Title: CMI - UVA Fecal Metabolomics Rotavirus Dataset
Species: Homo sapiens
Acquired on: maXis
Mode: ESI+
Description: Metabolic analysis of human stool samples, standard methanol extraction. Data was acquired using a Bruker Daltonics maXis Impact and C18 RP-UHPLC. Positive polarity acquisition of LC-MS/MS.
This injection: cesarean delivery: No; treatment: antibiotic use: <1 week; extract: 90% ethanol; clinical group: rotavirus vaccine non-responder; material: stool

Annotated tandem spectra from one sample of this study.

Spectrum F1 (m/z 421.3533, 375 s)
Peak: 311.1297 / 101 | Peak: 239.1501 / 291 C10H23O6+ | Peak: 237.0506 / 204 | Peak: 199.0009 / 95 | Peak: 195.1208 / 52 | Peak: 182.0818 / 66 | Peak: 180.9906 / 779 | Peak: 177.1129 / 159 | Peak: 162.9795 / 261 | Peak: 152.9950 / 406 | Peak: 134.9857 / 229 | Peak: 134.0880 / 63 | Peak: 133.0868 / 839 | Peak: 127.1470 / 50 | Peak: 113.1339 / 130 | Peak: 89.0598 / 1000 | Peak: 85.1012 / 225 C6H13+ | Peak: 83.0854 / 62 C6H11+
ID: Ion C23H49O6+, likely [M+H]+ of C23H48O6; structure open. Estimated probability 0.91.
Chance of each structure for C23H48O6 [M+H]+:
  2-[2-[2-[2-(2-tridecoxyethoxy)ethoxy]ethoxy]ethoxy]ethanol, CCCCCCCCCCCCCOCCOCCOCCOCCOCCO 0.26
  none of these 0.74

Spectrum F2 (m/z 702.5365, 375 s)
Peak: 702.5371 / 966 C35H76NO12+ (precursor) | Peak: 686.5133 / 285 | Peak: 685.5109 / 662 C35H73O12+ (loss of NH3) | Peak: 503.3085 / 278 C22H47O12+ | Peak: 316.2983 / 75 | Peak: 315.2883 / 127 | Peak: 309.1909 / 126 C14H29O7+ | Peak: 271.2634 / 108 C17H35O2+ | Peak: 265.1680 / 140 C15H23NO3+• | Peak: 221.1402 / 326 | Peak: 183.2125 / 218 | Peak: 177.1142 / 709 C11H15NO+• | Peak: 133.0866 / 981 C6H13O3+ | Peak: 127.1474 / 89 | Peak: 117.0922 / 109 C6H13O2+ | Peak: 99.1161 / 107 C7H15+ | Peak: 89.0601 / 1000 C4H9O2+ | Peak: 85.1011 / 219 C6H13+
ID: The ion is C35H76NO12+. Likely class: Organooxygen compounds. Estimated probability 0.98.

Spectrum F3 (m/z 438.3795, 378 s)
Peak: 422.3545 / 49 | Peak: 421.3537 / 195 C23H49O6+ (loss of NH3) | Peak: 240.1518 / 152 | Peak: 239.1490 / 1000 C10H23O6+ | Peak: 221.1360 / 100 | Peak: 196.1321 / 39 | Peak: 195.1224 / 67 C8H19O5+ | Peak: 178.1149 / 40 | Peak: 177.1145 / 156 | Peak: 154.1229 / 52 C9H16NO+ | Peak: 151.1036 / 41 | Peak: 142.0848 / 39 | Peak: 134.0926 / 83 | Peak: 133.0862 / 611 | Peak: 113.1319 / 79 C8H17+ | Peak: 99.1143 / 107 | Peak: 89.0597 / 607 | Peak: 85.1026 / 130
ID: Ion C23H52NO6+, likely [M+NH4]+ of C23H48O6; structure open. Estimated probability 0.96.
Chance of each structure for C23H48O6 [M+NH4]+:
  2-[2-[2-[2-(2-tridecoxyethoxy)ethoxy]ethoxy]ethoxy]ethanol, CCCCCCCCCCCCCOCCOCCOCCOCCOCCO 0.30
  none of these 0.70

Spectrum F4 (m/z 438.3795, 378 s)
Peak: 422.3476 / 60 C22H48NO6+ (loss of CH4) | Peak: 421.3528 / 352 C23H49O6+ (loss of NH3) | Peak: 396.0477 / 35 | Peak: 261.2176 / 40 | Peak: 240.1520 / 144 | Peak: 239.1500 / 1000 C10H23O6+ | Peak: 195.1248 / 92 | Peak: 184.2145 / 40 | Peak: 177.1127 / 205 | Peak: 162.0882 / 31 | Peak: 151.0954 / 121 | Peak: 141.1634 / 31 | Peak: 133.0858 / 446 | Peak: 127.1519 / 41 | Peak: 107.0693 / 32 | Peak: 99.1169 / 65 C7H15+ | Peak: 89.0598 / 497 | Peak: 85.1012 / 182 C6H13+
ID: Ion C23H52NO6+, likely [M+NH4]+ of C23H48O6; structure open. Estimated probability 0.95.
Chance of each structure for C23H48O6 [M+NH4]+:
  2-[2-[2-[2-(2-tridecoxyethoxy)ethoxy]ethoxy]ethoxy]ethanol, CCCCCCCCCCCCCOCCOCCOCCOCCOCCO 0.30
  none of these 0.70

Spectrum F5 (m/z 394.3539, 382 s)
Peak: 392.3267 / 47 | Peak: 378.3300 / 53 | Peak: 377.3301 / 228 | Peak: 317.1839 / 37 | Peak: 243.2138 / 35 | Peak: 196.1241 / 60 | Peak: 195.1235 / 1000 C8H19O5+ | Peak: 183.2103 / 59 C13H27+ | Peak: 177.1099 / 145 | Peak: 175.1471 / 75 | Peak: 151.0957 / 76 | Peak: 147.1160 / 61 | Peak: 133.0866 / 472 | Peak: 127.1500 / 46 | Peak: 113.1317 / 54 C8H17+ | Peak: 107.0680 / 49 | Peak: 89.0592 / 562 | Peak: 85.1008 / 113 C6H13+
ID: Ion C21H48NO5+, likely [M+NH4]+ of C21H44O5; structure open. Estimated probability 0.93.
Chance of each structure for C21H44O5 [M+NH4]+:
  2-[2-[2-(2-tridecoxyethoxy)ethoxy]ethoxy]ethanol, CCCCCCCCCCCCCOCCOCCOCCOCCO 0.13
  2-[2-[2-(2-tridecan-7-yloxyethoxy)ethoxy]ethoxy]ethanol, CCCCCCC(CCCCCC)OCCOCCOCCOCCO 0.06
  CCCCCCCCCCCC(C)OCCOCCOCCOCCO (in silico) 0.04
  none of these 0.77

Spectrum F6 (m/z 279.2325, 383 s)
Peak: 279.2334 / 663 C18H31O2+ (precursor) | Peak: 261.2204 / 92 | Peak: 223.1715 / 129 | Peak: 165.1257 / 98 | Peak: 163.1123 / 81 C11H15O+ | Peak: 151.1505 / 168 | Peak: 145.1007 / 98 C11H13+ | Peak: 137.1327 / 189 C10H17+ | Peak: 123.1164 / 285 C9H15+ | Peak: 121.1046 / 75 | Peak: 110.1039 / 119 | Peak: 109.1015 / 571 C8H13+ | Peak: 107.0854 / 183 C8H11+ | Peak: 97.1018 / 175 C7H13+ | Peak: 95.0854 / 1000 C7H11+ | Peak: 93.0698 / 133 C7H9+ | Peak: 83.0856 / 213 C6H11+ | Peak: 81.0695 / 912 C6H9+
ID: The ion is C18H31O2+. Estimated probability 1.00.

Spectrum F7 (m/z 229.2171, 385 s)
Peak: 229.2169 / 1000 C14H29O2+ (precursor) | Peak: 209.1911 / 70 | Peak: 191.1853 / 64 | Peak: 159.1385 / 44 C9H19O2+ (loss of C5H10) | Peak: 121.1040 / 69 | Peak: 117.0899 / 139 | Peak: 111.0792 / 48 | Peak: 107.0843 / 65 | Peak: 103.0750 / 315 C5H11O2+ | Peak: 101.0590 / 46 C5H9O2+ | Peak: 99.1168 / 50 C7H15+ | Peak: 97.0994 / 137 | Peak: 97.0626 / 172 | Peak: 89.0602 / 247 | Peak: 85.1006 / 245 C6H13+ | Peak: 83.0857 / 90 C6H11+ | Peak: 83.0490 / 147 C5H7O+ | Peak: 81.0691 / 84 C6H9+
ID: The ion is C14H29O2+. Estimated probability 1.00.

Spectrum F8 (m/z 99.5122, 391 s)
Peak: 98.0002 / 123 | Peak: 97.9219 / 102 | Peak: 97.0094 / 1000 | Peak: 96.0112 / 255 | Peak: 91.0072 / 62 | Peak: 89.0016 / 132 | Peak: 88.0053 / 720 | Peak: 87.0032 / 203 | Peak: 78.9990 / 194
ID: Unknown.

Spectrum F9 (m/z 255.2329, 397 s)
Peak: 237.2196 / 377 | Peak: 219.2120 / 1000 C16H27+ (loss of 2 H2O) | Peak: 167.1413 / 208 | Peak: 163.1476 / 375 | Peak: 153.1273 / 487 C10H17O+ | Peak: 149.1340 / 459 | Peak: 139.1133 / 455 | Peak: 135.1175 / 528 C10H15+ | Peak: 125.0945 / 335 | Peak: 121.1012 / 387 C9H13+ | Peak: 111.1135 / 201 | Peak: 97.1008 / 599 C7H13+ | Peak: 97.0633 / 220 | Peak: 95.0853 / 472 C7H11+ | Peak: 93.0676 / 219 | Peak: 85.1007 / 497 C6H13+ | Peak: 83.0853 / 832 C6H11+ | Peak: 81.0695 / 447 C6H9+
ID: The ion is C16H31O2+. Estimated probability 1.00.

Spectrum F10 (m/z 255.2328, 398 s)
Peak: 237.2223 / 1000 C16H29O+ (loss of H2O) | Peak: 219.2112 / 983 C16H27+ (loss of 2 H2O) | Peak: 199.1691 / 172 C12H23O2+ (loss of C4H8) | Peak: 167.1441 / 617 C11H19O+ (loss of C5H12O) | Peak: 163.1466 / 311 | Peak: 153.1268 / 567 C10H17O+ | Peak: 149.1341 / 457 | Peak: 139.1125 / 433 C9H15O+ | Peak: 135.1166 / 348 C10H15+ | Peak: 125.1323 / 280 C9H17+ | Peak: 123.1159 / 341 | Peak: 121.1024 / 257 | Peak: 107.0859 / 261 C8H11+ | Peak: 97.1013 / 595 C7H13+ | Peak: 97.0635 / 393 | Peak: 93.0679 / 315 | Peak: 83.0845 / 882 | Peak: 81.0701 / 398 C6H9+
ID: The ion is C16H31O2+. Estimated probability 1.00.

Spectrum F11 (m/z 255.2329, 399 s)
Peak: 237.2224 / 665 C16H29O+ (loss of H2O) | Peak: 219.2117 / 1000 C16H27+ (loss of 2 H2O) | Peak: 167.1431 / 169 C11H19O+ (loss of C5H12O) | Peak: 163.1491 / 161 | Peak: 153.1299 / 367 | Peak: 149.1340 / 545 | Peak: 139.1106 / 242 | Peak: 135.1174 / 542 C10H15+ | Peak: 125.0950 / 210 | Peak: 123.1153 / 159 | Peak: 121.1019 / 447 C9H13+ | Peak: 111.0824 / 371 | Peak: 107.0832 / 157 | Peak: 97.1018 / 484 C7H13+ | Peak: 97.0653 / 655 C6H9O+ | Peak: 95.0865 / 408 C7H11+ | Peak: 83.0854 / 357 C6H11+ | Peak: 81.0673 / 278
ID: The ion is C16H31O2+. Estimated probability 1.00.

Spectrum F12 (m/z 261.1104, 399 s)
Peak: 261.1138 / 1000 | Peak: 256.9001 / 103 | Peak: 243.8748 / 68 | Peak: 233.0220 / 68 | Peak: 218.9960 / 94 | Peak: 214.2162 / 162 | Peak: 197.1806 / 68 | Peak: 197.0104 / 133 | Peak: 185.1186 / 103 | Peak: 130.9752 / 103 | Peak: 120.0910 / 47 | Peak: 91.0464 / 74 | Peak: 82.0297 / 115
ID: No confident match or formula.

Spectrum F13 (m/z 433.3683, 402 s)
Peak: 416.3553 / 151 | Peak: 415.3581 / 162 C28H47O2+ (loss of H2O) | Peak: 413.3489 / 171 | Peak: 392.1913 / 88 | Peak: 321.2610 / 100 | Peak: 313.1588 / 85 | Peak: 295.3009 / 114 C20H39O+ | Peak: 247.1722 / 95 | Peak: 217.1984 / 90 | Peak: 205.1240 / 88 | Peak: 189.1290 / 90 | Peak: 177.0921 / 144 C11H13O2+ | Peak: 161.0973 / 123 C11H13O+ | Peak: 151.0761 / 1000 C9H11O2+ | Peak: 149.1373 / 114 | Peak: 135.1206 / 181 | Peak: 123.0818 / 243 | Peak: 109.1054 / 139
ID: The ion is C28H49O3+. Estimated probability 0.93.

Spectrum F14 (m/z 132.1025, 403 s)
Peak: 132.1026 / 251 C6H14NO2+ (precursor) | Peak: 117.9250 / 54 | Peak: 116.9685 / 56 | Peak: 113.9661 / 34 | Peak: 112.0190 / 73 | Peak: 107.0135 / 80 | Peak: 101.9468 / 39 | Peak: 92.9280 / 35 | Peak: 88.0041 / 44 | Peak: 86.0962 / 1000 C5H12N+ (loss of CH2O2)
ID: Ion C6H14NO2+, likely [M+H]+ of C6H13NO2; structure open. Likely class: Carboxylic acids and derivatives. Estimated probability 0.99.
Chance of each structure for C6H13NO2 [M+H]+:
  Isoleucine, CCC(C)C(N)C(=O)O 0.29
  Leucine, CC(C)CC(N)C(=O)O 0.05
  none of these 0.66

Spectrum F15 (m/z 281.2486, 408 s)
Peak: 263.2368 / 604 C18H31O+ (loss of H2O) | Peak: 245.2286 / 688 | Peak: 179.1444 / 248 | Peak: 163.1501 / 227 | Peak: 161.1335 / 392 | Peak: 149.1347 / 257 | Peak: 147.1158 / 316 | Peak: 135.1174 / 357 C10H15+ | Peak: 121.1015 / 357 C9H13+ | Peak: 119.0846 / 236 | Peak: 111.1186 / 499 | Peak: 109.1022 / 237 C8H13+ | Peak: 107.0868 / 225 | Peak: 97.1015 / 1000 C7H13+ | Peak: 95.0854 / 610 C7H11+ | Peak: 93.0696 / 323 C7H9+ | Peak: 83.0851 / 993 C6H11+ | Peak: 81.0695 / 546 C6H9+
ID: The ion is C18H33O2+. Estimated probability 1.00.

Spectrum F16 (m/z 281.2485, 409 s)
Peak: 263.2396 / 686 | Peak: 245.2286 / 770 | Peak: 179.1444 / 232 | Peak: 175.1483 / 254 | Peak: 161.1314 / 358 | Peak: 151.1122 / 315 C10H15O+ | Peak: 147.1179 / 325 C11H15+ | Peak: 133.1002 / 283 | Peak: 123.1176 / 375 C9H15+ | Peak: 121.1014 / 329 C9H13+ | Peak: 119.0863 / 255 C9H11+ | Peak: 111.1169 / 631 C8H15+ | Peak: 109.1012 / 378 C8H13+ | Peak: 107.0858 / 310 C8H11+ | Peak: 97.1011 / 964 C7H13+ | Peak: 95.0857 / 688 C7H11+ | Peak: 83.0853 / 1000 C6H11+ | Peak: 81.0693 / 499 C6H9+
ID: The ion is C18H33O2+. Estimated probability 1.00.

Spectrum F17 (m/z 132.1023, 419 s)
Peak: 132.1030 / 111 C6H14NO2+ (precursor) | Peak: 128.9366 / 25 | Peak: 124.9652 / 40 | Peak: 115.9643 / 80 | Peak: 106.0123 / 44 | Peak: 105.0703 / 41 | Peak: 97.0067 / 26 | Peak: 88.0033 / 55 | Peak: 87.0983 / 34 | Peak: 86.0962 / 1000 C5H12N+ (loss of CH2O2) | Peak: 86.0296 / 51
ID: Ion C6H14NO2+, likely [M+H]+ of C6H13NO2; structure open. Estimated probability 0.96.
Chance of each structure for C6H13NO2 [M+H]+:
  Leucine, CC(C)CC(N)C(=O)O 0.13
  Isoleucine, CCC(C)C(N)C(=O)O 0.06
  Norleucine, CCCCC(N)C(=O)O 0.04
  none of these 0.77

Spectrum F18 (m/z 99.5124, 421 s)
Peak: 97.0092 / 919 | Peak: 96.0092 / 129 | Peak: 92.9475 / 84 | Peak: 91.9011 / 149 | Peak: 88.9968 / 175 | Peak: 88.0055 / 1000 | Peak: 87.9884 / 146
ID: Not annotated.

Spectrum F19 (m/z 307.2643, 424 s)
Peak: 307.2635 / 912 C20H35O2+ (precursor) | Peak: 289.2525 / 196 C20H33O+ (loss of H2O) | Peak: 223.1687 / 147 C14H23O2+ (loss of C6H12) | Peak: 187.1499 / 191 | Peak: 173.1350 / 175 | Peak: 165.1655 / 292 | Peak: 151.1470 / 189 | Peak: 137.1319 / 161 C10H17+ | Peak: 123.1175 / 457 C9H15+ | Peak: 121.1019 / 145 C9H13+ | Peak: 111.1156 / 138 | Peak: 109.1019 / 680 C8H13+ | Peak: 97.1002 / 198 | Peak: 96.0884 / 161 | Peak: 95.0857 / 1000 C7H11+ | Peak: 93.0703 / 158 C7H9+ | Peak: 83.0830 / 244 | Peak: 81.0699 / 966 C6H9+
ID: The ion is C20H35O2+. Estimated probability 1.00.

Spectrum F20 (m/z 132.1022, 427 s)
Peak: 132.1024 / 276 C6H14NO2+ (precursor) | Peak: 118.9539 / 50 | Peak: 116.9741 / 54 | Peak: 114.9476 / 59 | Peak: 107.0134 / 78 | Peak: 102.1123 / 50 | Peak: 101.0079 / 63 | Peak: 98.0065 / 145 | Peak: 86.0964 / 1000 C5H12N+ (loss of CH2O2)
ID: Ion C6H14NO2+, likely [M+H]+ of C6H13NO2; structure open. Estimated probability 0.99.
Chance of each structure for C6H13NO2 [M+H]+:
  Isoleucine, CCC(C)C(N)C(=O)O 0.21
  Leucine, CC(C)CC(N)C(=O)O 0.05
  none of these 0.74

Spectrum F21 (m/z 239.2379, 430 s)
Peak: 239.2343 / 112 | Peak: 178.9885 / 187 | Peak: 175.9079 / 157 | Peak: 163.0738 / 149 | Peak: 133.0609 / 153 | Peak: 123.1181 / 287 | Peak: 117.9618 / 354 | Peak: 115.9651 / 172 | Peak: 110.1086 / 213 | Peak: 109.1012 / 548 C8H13+ | Peak: 105.0343 / 485 | Peak: 99.1180 / 153 C7H15+ | Peak: 97.0998 / 183 | Peak: 95.0863 / 1000 C7H11+ | Peak: 85.1008 / 709 C6H13+ | Peak: 85.0332 / 134 | Peak: 83.0855 / 810 C6H11+ | Peak: 81.0697 / 634 C6H9+
ID: The ion is C16H31O+. May be an in-source fragment. Estimated probability 1.00.

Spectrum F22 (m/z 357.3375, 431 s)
Peak: 321.3172 / 833 C22H41O+ (loss of 2 H2O) | Peak: 303.3070 / 672 | Peak: 195.1766 / 405 | Peak: 181.1593 / 359 C12H21O+ | Peak: 167.1439 / 380 C11H19O+ | Peak: 157.1225 / 380 C9H17O2+ | Peak: 153.1280 / 683 C10H17O+ | Peak: 149.1336 / 632 C11H17+ | Peak: 135.1163 / 612 C10H15+ | Peak: 129.0927 / 354 | Peak: 121.1023 / 580 C9H13+ | Peak: 111.0809 / 642 C7H11O+ | Peak: 97.1015 / 910 C7H13+ | Peak: 97.0645 / 422 C6H9O+ | Peak: 95.0849 / 512 C7H11+ | Peak: 85.1009 / 1000 C6H13+ | Peak: 83.0853 / 848 C6H11+ | Peak: 81.0696 / 495 C6H9+
ID: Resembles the [M+H]+ spectrum of 16-hydroxypalmitic acid (O=C(O)CCCCCCCCCCCCCCCO, m/z 273.2424); the precursor differs by +C6H12. 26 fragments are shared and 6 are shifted. Likely C22H44O3, observed as [M+H]+. The scaffold is a hypothesis.

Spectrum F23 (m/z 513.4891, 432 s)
Peak: 510.3552 / 79 | Peak: 275.2592 / 313 C16H35O3+ | Peak: 258.2561 / 151 | Peak: 257.2485 / 1000 C16H33O2+ | Peak: 240.2413 / 125 | Peak: 239.2385 / 748 C16H31O+ | Peak: 137.1327 / 149 C10H17+ | Peak: 123.1177 / 118 C9H15+ | Peak: 109.1013 / 295 C8H13+ | Peak: 103.0762 / 121 C5H11O2+ | Peak: 99.1174 / 82 C7H15+ | Peak: 97.1011 / 150 C7H13+ | Peak: 96.0904 / 77 | Peak: 95.0849 / 322 C7H11+ | Peak: 86.1029 / 76 | Peak: 85.1000 / 276 | Peak: 83.0853 / 193 C6H11+ | Peak: 81.0695 / 234 C6H9+
ID: The ion is C32H65O4+. Estimated probability 1.00.

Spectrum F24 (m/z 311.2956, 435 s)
Peak: 311.2977 / 197 C20H39O2+ (precursor) | Peak: 265.2538 / 948 C18H33O+ (loss of C2H6O) | Peak: 248.2465 / 216 | Peak: 247.2429 / 1000 C18H31+ (loss of C2H8O2) | Peak: 163.1485 / 293 C12H19+ | Peak: 149.1344 / 445 | Peak: 135.1168 / 590 C10H15+ | Peak: 125.0968 / 284 C8H13O+ | Peak: 121.1009 / 494 C9H13+ | Peak: 111.1175 / 384 C8H15+ | Peak: 109.1008 / 376 C8H13+ | Peak: 97.1011 / 787 C7H13+ | Peak: 97.0657 / 291 C6H9O+ | Peak: 95.0853 / 304 C7H11+ | Peak: 93.0694 / 188 C7H9+ | Peak: 85.1015 / 233 C6H13+ | Peak: 83.0846 / 532 | Peak: 81.0695 / 432 C6H9+
ID: Ion C20H39O2+, likely [M+H]+ of C20H38O2; structure open. Likely class: Fatty Acyls. Estimated probability 0.96.

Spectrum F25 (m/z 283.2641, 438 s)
Peak: 265.2530 / 772 C18H33O+ (loss of H2O) | Peak: 247.2433 / 940 C18H31+ (loss of 2 H2O) | Peak: 177.1646 / 688 | Peak: 163.1496 / 482 | Peak: 153.1291 / 491 | Peak: 149.1329 / 580 C11H17+ | Peak: 139.1129 / 662 C9H15O+ | Peak: 135.1170 / 881 C10H15+ | Peak: 125.0963 / 473 C8H13O+ | Peak: 121.1014 / 623 C9H13+ | Peak: 111.1165 / 414 C8H15+ | Peak: 111.0801 / 520 C7H11O+ | Peak: 97.1008 / 753 C7H13+ | Peak: 95.0851 / 497 C7H11+ | Peak: 93.0697 / 464 C7H9+ | Peak: 85.1015 / 632 C6H13+ | Peak: 83.0851 / 1000 C6H11+ | Peak: 81.0697 / 667 C6H9+
ID: The ion is C18H35O2+. Estimated probability 1.00.

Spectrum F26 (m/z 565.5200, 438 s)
Peak: 529.4976 / 136 C36H65O2+ (loss of 2 H2O) | Peak: 283.2647 / 166 C18H35O2+ | Peak: 266.2576 / 215 | Peak: 265.2539 / 1000 C18H33O+ | Peak: 247.2426 / 288 C18H31+ | Peak: 163.1488 / 68 C12H19+ | Peak: 149.1319 / 114 C11H17+ | Peak: 139.1120 / 89 C9H15O+ | Peak: 135.1175 / 137 C10H15+ | Peak: 121.1001 / 140 | Peak: 111.1171 / 77 C8H15+ | Peak: 109.1006 / 109 C8H13+ | Peak: 97.1005 / 111 C7H13+ | Peak: 95.0849 / 124 C7H11+ | Peak: 93.0697 / 78 C7H9+ | Peak: 85.1008 / 75 C6H13+ | Peak: 83.0857 / 150 C6H11+ | Peak: 81.0691 / 149 C6H9+
ID: The ion is C36H69O4+. Estimated probability 1.00.

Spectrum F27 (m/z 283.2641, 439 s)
Peak: 265.2527 / 510 C18H33O+ (loss of H2O) | Peak: 247.2425 / 1000 C18H31+ (loss of 2 H2O) | Peak: 177.1656 / 351 | Peak: 163.1494 / 460 | Peak: 153.1284 / 412 C10H17O+ | Peak: 149.1335 / 545 C11H17+ | Peak: 139.1118 / 514 C9H15O+ | Peak: 135.1173 / 535 C10H15+ | Peak: 125.0951 / 383 | Peak: 121.1013 / 489 C9H13+ | Peak: 111.0802 / 306 C7H11O+ | Peak: 107.0850 / 323 C8H11+ | Peak: 97.1011 / 694 C7H13+ | Peak: 97.0649 / 363 C6H9O+ | Peak: 95.0853 / 469 C7H11+ | Peak: 85.1015 / 491 C6H13+ | Peak: 83.0851 / 842 C6H11+ | Peak: 81.0695 / 387 C6H9+
ID: The ion is C18H35O2+. Estimated probability 1.00.

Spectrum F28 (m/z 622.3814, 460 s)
Peak: 620.4346 / 130 | Peak: 536.5059 / 287 | Peak: 520.5074 / 109 | Peak: 519.5001 / 124 | Peak: 518.4966 / 280 | Peak: 506.4978 / 151 | Peak: 455.9859 / 158 | Peak: 265.2745 / 215 | Peak: 264.2699 / 1000 C18H34N+ | Peak: 252.2672 / 145 | Peak: 205.0888 / 115 | Peak: 204.0858 / 312 | Peak: 186.0773 / 266 C8H12NO4+ | Peak: 168.0663 / 521 C8H10NO3+ | Peak: 144.0692 / 155 | Peak: 138.0543 / 976 C7H8NO2+ | Peak: 126.0540 / 236 | Peak: 98.0610 / 114 C5H8NO+
ID: The ion is C30H56NO12+. Likely class: Organooxygen compounds. Estimated probability 0.91.

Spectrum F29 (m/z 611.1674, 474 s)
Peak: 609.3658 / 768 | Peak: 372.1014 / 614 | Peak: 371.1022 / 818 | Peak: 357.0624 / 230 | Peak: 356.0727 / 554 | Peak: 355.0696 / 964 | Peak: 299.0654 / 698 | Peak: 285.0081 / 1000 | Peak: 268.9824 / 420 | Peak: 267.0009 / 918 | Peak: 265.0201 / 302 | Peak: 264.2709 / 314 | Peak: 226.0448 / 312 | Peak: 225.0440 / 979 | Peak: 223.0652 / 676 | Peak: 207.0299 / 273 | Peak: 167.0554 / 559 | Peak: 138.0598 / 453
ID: No annotation.
